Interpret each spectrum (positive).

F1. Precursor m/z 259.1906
strong (>30%): 55.0551 [C4H7+] 57.0706 [C4H9+] 59.0499 [C3H7O+] 83.0498 [C5H7O+] 101.0603 [C5H9O2+] 129.0547 [C6H9O3+]
medium (5-30%): 111.0444 [C6H7O2+] 147.0652 [C6H11O4+] 167.0735
weak (<5%): 69.0702 [C5H9+] 79.0760 81.0701 [C6H9+]
What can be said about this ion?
C14H27O4+; most likely C14H26O4 as [M+H]+. No structure assigned. Class: Fatty Acyls. Retention 26.0 min.
Chance of each structure for C14H26O4 [M+H]+: Diisobutyl adipate, CC(C)COC(=O)CCCCC(=O)OCC(C)C 0.47 | dibutyladipate, CCCCOC(=O)CCCCC(=O)OCCCC 0.10 | other 0.43

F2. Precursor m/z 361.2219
strong (>30%): 68.9979 [C3HO2+] 129.0185 [C5H5O4+]
medium (5-30%): 57.0707 [C4H9+] 87.0085 [C3H3O3+] 111.0079 [C5H3O3+] 139.0027 157.0133 [C6H5O5+]
weak (<5%): 185.0814 [C9H13O4+]
Identity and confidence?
[M+H]+, C18H32O7, CCCCOC(=O)CC(O)(CC(=O)OCCCC)C(=O)OCCCC, Tributyl citrate [level 2]. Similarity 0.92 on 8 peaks. Retention 26.1 min.

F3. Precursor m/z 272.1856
strong (>30%): 58.0660 [C3H8N+]
medium (5-30%): 79.0545 [C6H7+] 81.0705 [C6H9+] 123.1173 [C9H15+]
weak (<5%): 55.0185 [C3H3O+] 55.0547 67.0546 71.9634 71.9675 75.0047 91.9129 187.8326
Which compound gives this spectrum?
C14H26NO4+; most likely C14H25NO4 as [M+H]+. No structure assigned. Class: Fatty Acyls. Retention 26.5 min.
Chance of each structure for C14H25NO4 [M+H]+: COC(=O)CCC(=O)OC1CC(C)(C)NC(C)(C)C1 0.25 | CC1(C)CC(OC(=O)CCCC(=O)O)CC(C)(C)N1 0.23 | CC(CC(=O)OC1CC(C)(C)NC(C)(C)C1)C(=O)O 0.04 | other 0.48

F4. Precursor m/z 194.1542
strong (>30%): 89.0603 107.0496 [C7H7O+ (loss of C5H13N)] 135.0442
medium (5-30%): 58.0659 [C3H8N+] 79.0544 [C6H7+] 91.0544 [C7H7+] 93.0705 [C7H9+] 95.0492 [C6H7O+ (loss of C6H13N)] 107.0858 [C8H11+ (loss of C4H9NO)] 194.1550 [C12H20NO+ (precursor)]
weak (<5%): 53.0392 [C4H5+] 60.0450 [C2H6NO+] 105.0700 108.0525 108.0810 135.1169 [C10H15+ (loss of C2H5NO)]
Best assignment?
The ion is C12H20NO+. Retention 26.7 min.

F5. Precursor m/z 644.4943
strong (>30%): 57.0707 [C4H9+] 71.0863 [C5H11+] 89.0603 [C4H9O2+]
medium (5-30%): 53.0026 [C3HO+] 55.0548 [C4H7+] 71.0893 73.0651 [C4H9O+] 85.1021 [C6H13+] 91.8598 133.0863 [C6H13O3+] 177.1106 571.3948
weak (<5%): 73.0286 74.9590 94.0649 164.8869 307.3322 332.3040 530.1668
Annotation?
C32H70NO11+; most likely C32H66O11 as [M+NH4]+. No structure assigned. Class: Organooxygen compounds. Retention 26.7 min.
Chance of each structure for C32H66O11 [M+NH4]+: CCCCCCCCCCCCOCCOCCOCCOCCOCCOCCOCCOCCOCCOCCO 0.50 | CCCCCCCCCCOCCOCCOCCOCCOCCOCCOCCOCCOCCOCCOCC 0.07 | CCCCCCCCOCCOCCOCCOCCOCCOCCOCCOCCOCCOCCOCCCC 0.04 | other 0.39

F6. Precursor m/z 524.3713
strong (>30%): 60.0816 [C3H10N+] 71.0737 86.0971 [C5H12N+] 98.9848 [H4O4P+] 104.1074 [C5H14NO+] 125.0001 [C2H6O4P+] 184.0733 [C5H15NO4P+]
medium (5-30%): 56.0501 [C3H6N+] 57.0703 [C4H9+] 58.0657 [C3H8N+] 91.8585 150.8638 389.9827
What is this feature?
LPC 18:0, C26H54NO7P, [M+H]+; lysophosphatidylcholine by its class-specific fragments. Branching and the place of the chain on the backbone are not determined. Retention 26.4 min.

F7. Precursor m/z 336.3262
strong (>30%): 55.0551 [C4H7+] 57.0707 [C4H9+] 67.0550 [C5H7+] 69.0707 [C5H9+] 79.0549 [C6H7+] 81.0706 [C6H9+] 89.0604 95.0861 [C7H11+]
medium (5-30%): 53.0029 [C3HO+] 53.0392 [C4H5+] 68.0579 71.0859 [C5H11+] 83.0862 [C6H11+] 85.1017 [C6H13+] 91.0545 [C7H7+] 93.0702 [C7H9+] 97.0649 [C6H9O+] 97.1017 [C7H13+] 105.0700 [C8H9+] 107.0859 [C8H11+] 109.1014 [C8H13+] 123.1167 [C9H15+]
weak (<5%): 53.9981 55.0185 [C3H3O+] 56.0501 56.0582 65.0388 [C5H5+] 86.0960 91.8600 95.0496 [C6H7O+] 96.0892 100.0761 [C5H10NO+] 119.0861 [C9H11+] 121.1013 [C9H13+] 133.1010 278.9991
Identity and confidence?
The ion is C22H42NO+. Retention 26.8 min.

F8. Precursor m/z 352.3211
strong (>30%): 55.0551 [C4H7+] 67.0550 [C5H7+] 79.0550 [C6H7+] 81.0706 [C6H9+] 95.0861 [C7H11+]
medium (5-30%): 53.0031 [C3HO+] 53.0391 [C4H5+] 55.0187 [C3H3O+] 57.0340 [C3H5O+] 57.0707 [C4H9+] 65.0390 [C5H5+] 68.0578 69.0707 [C5H9+] 71.0861 [C5H11+] 82.0732 83.0494 [C5H7O+] 83.0863 [C6H11+] 91.0548 [C7H7+] 93.0704 [C7H9+] 95.0494 [C6H7O+] 107.0857 [C8H11+] 109.1017 [C8H13+] 123.1174 [C9H15+]
weak (<5%): 55.0208 80.0581 96.0892 97.0652 97.1016 105.0702
Best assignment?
The ion is C22H42NO2+. Retention 27.0 min.

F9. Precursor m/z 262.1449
strong (>30%): 187.0994 [C12H13NO+•] 246.1128 [C14H16NO3+ (loss of CH4)] 262.1443 [C15H20NO3+ (precursor)]
medium (5-30%): 91.0546 [C7H7+] 117.0706 [C9H9+] 130.0649 [C9H8N+] 145.0652 [C10H9O+] 146.0965 [C10H12N+] 173.0833 186.0915 [C12H12NO+ (loss of C3H8O2)] 203.1312 [C13H17NO+•] 232.0983 [C13H14NO3+ (loss of C2H6)] 241.7895 247.1193
Best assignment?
C15H20NO3+; most likely C15H19NO3 as [M+H]+. No structure assigned. Retention 25.8 min.

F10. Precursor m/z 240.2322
strong (>30%): 86.0971 [C5H12N+] 240.2323 [C15H30NO+ (precursor)]
medium (5-30%): 53.0026 [C3HO+] 55.0548 [C4H7+] 57.0704 [C4H9+] 67.0546 [C5H7+] 69.0704 [C5H9+] 70.0656 [C4H8N+] 79.0546 [C6H7+] 81.0700 [C6H9+] 89.0601 105.0707 [C8H9+] 133.0654
weak (<5%): 214.2056
Annotation?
The ion is C15H30NO+. Retention 26.4 min.

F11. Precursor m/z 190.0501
strong (>30%): 65.0394 [C5H5+] 121.0289 [C7H5O2+ (loss of C3H3NO)] 149.0237 [C8H5O3+ (loss of C2H3N)]
medium (5-30%): 66.0428 93.0342 [C6H5O+ (loss of C4H3NO2)] 111.0446 121.0400 122.0322 150.0270
weak (<5%): 53.0031 98.0368 167.0343 190.0500 [C10H8NO3+ (precursor)]
Which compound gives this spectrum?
The ion is C10H8NO3+. Retention 26.1 min.

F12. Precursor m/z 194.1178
strong (>30%): 107.0496 [C7H7O+ (loss of C4H9NO)] 135.0443 [C8H7O2+ (loss of C3H9N)]
medium (5-30%): 58.0660 79.0544 [C6H7+] 89.0602 91.0543 [C7H7+] 93.0701 [C7H9+] 95.0495 [C6H7O+ (loss of C5H9NO)] 107.0858 [C8H11+ (loss of C3H5NO2)] 135.1170 194.1177 [C11H16NO2+ (precursor)]
weak (<5%): 53.0391 [C4H5+] 60.0449 70.9421 71.9406 81.0703 105.0702 [C8H9+ (loss of C3H7NO2)] 108.0525 136.0473 182.9742
What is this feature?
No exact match. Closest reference: 4-(Aminomethyl)benzoic acid, NCc1ccc(C(=O)O)cc1 ([M+H]+ 152.0706), shifted by +42.0470 (+C3H6). That gives C11H15NO2 ([M+H]+). The formula is firmer than the structure. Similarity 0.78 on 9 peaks. Retention 25.7 min.

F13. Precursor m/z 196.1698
strong (>30%): 70.0659 [C4H8N+] 72.9380 81.0706 [C6H9+] 89.0599 95.0862 [C7H11+] 196.1699 [C12H22NO+ (precursor)]
medium (5-30%): 55.0547 [C4H7+] 60.0449 [C2H6NO+] 67.0545 [C5H7+] 79.0544 [C6H7+] 90.9479 93.0703 [C7H9+] 105.0700 [C8H9+ (loss of C4H13NO)] 113.9642 119.0859 [C9H11+ (loss of C3H11NO)] 121.1016 [C9H13+ (loss of C3H9NO)] 131.9745 137.1326 [C10H17+ (loss of C2H5NO)]
Annotation?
The ion is C12H22NO+. Retention 26.8 min.
Chance of each structure for C12H21NO [M+H]+: N-[(2E)-3,7-dimethylocta-2,6-dienyl]acetamide, CC(=O)NCC=C(C)CCC=C(C)C 0.07 | N-(2,3,3-trimethyl-2-bicyclo[2.2.1]heptanyl)acetamide, CC(=O)NC1(C)C2CCC(C2)C1(C)C 0.05 | other 0.88

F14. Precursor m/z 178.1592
strong (>30%): 108.0814 [C7H10N+ (loss of C5H10)] 178.1594 [C12H20N+ (precursor)]
medium (5-30%): 65.0388 [C5H5+] 79.0546 [C6H7+ (loss of C6H13N)] 88.0219 91.0545 [C7H7+ (loss of C5H13N)] 91.8604 93.0707 [C7H9+ (loss of C5H11N)] 105.0702 [C8H9+ (loss of C4H11N)] 107.0730 119.0857 [C9H11+ (loss of C3H9N)] 133.1016 [C10H13+ (loss of C2H7N)] 161.1328 [C12H17+ (loss of NH3)] 170.9074
What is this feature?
The ion is C12H20N+. Retention 26.7 min.

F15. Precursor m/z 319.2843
strong (>30%): 57.0707 [C4H9+] 71.0862 [C5H11+] 89.0603
medium (5-30%): 53.0031 58.0736 85.1019 [C6H13+] 90.0632 107.0704
weak (<5%): 55.0547 69.0703 [C5H9+] 86.1046 91.0547
What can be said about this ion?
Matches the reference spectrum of Triethylene Glycol Monododecyl Ether. Formula C18H38O4, ion [M+H]+, structure CCCCCCCCCCCCOCCOCCOCCO. Chain isomers are possible. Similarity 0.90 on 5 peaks. Retention 26.9 min.

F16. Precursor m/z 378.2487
strong (>30%): 68.9979 [C3HO2+] 129.0185 [C5H5O4+]
medium (5-30%): 57.0707 [C4H9+] 87.0082 [C3H3O3+] 111.0081 [C5H3O3+] 139.0028 185.0806 [C9H13O4+]
weak (<5%): 130.0219 157.0134 [C6H5O5+]
Which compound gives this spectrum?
Tributyl citrate, C18H32O7, [M+NH4]+, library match (level 2). SMILES CCCCOC(=O)CC(O)(CC(=O)OCCCC)C(=O)OCCCC. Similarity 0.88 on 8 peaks. Retention 26.1 min.

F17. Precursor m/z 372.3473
strong (>30%): 55.0551 [C4H7+] 57.0707 [C4H9+] 67.0550 [C5H7+] 69.0707 [C5H9+] 79.0545 [C6H7+] 81.0705 [C6H9+] 83.0857 [C6H11+] 95.0861 [C7H11+]
medium (5-30%): 53.0029 [C3HO+] 71.0861 [C5H11+] 83.0497 [C5H7O+] 91.0547 [C7H7+] 93.0701 [C7H9+] 97.1014 [C7H13+] 101.0599 [C5H9O2+] 104.1317 105.0702 [C8H9+] 107.0862 [C8H11+] 109.1012 [C8H13+] 167.0224 364.3949
weak (<5%): 88.0874
What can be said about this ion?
The ion is C22H46NO3+. Retention 25.8 min.

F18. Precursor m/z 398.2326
strong (>30%): 65.0394 [C5H5+] 149.0237 [C8H5O3+]
medium (5-30%): 93.0343 [C6H5O+] 111.0448 [C6H7O2+] 121.0287 [C7H5O2+] 121.0397 240.1024 [C15H14NO2+] 266.0818
weak (<5%): 98.0366 105.0338 139.0544 150.0268 167.0339 190.0504 224.0712 252.0652 268.0972 [C16H14NO3+] 296.1289 [C18H18NO3+]
Which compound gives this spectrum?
[M+H]+ of Diethylamino hydroxybenzoyl hexyl benzoate (C24H31NO4); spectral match. CCCCCCOC(=O)c1ccccc1C(=O)c1ccc(N(CC)CC)cc1O. Compound class: Benzenoids > Benzene and substituted derivatives. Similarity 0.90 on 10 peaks. Retention 27.1 min.

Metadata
MS platform: Thermo-Fisher Q-Orbitrap MS/MS
Study design: Non-targeted UHPLC-Q-Exactive screening of pyrrolizidine alkaloids in Chinese medicinal plants. Runs are plant extracts.
Preparation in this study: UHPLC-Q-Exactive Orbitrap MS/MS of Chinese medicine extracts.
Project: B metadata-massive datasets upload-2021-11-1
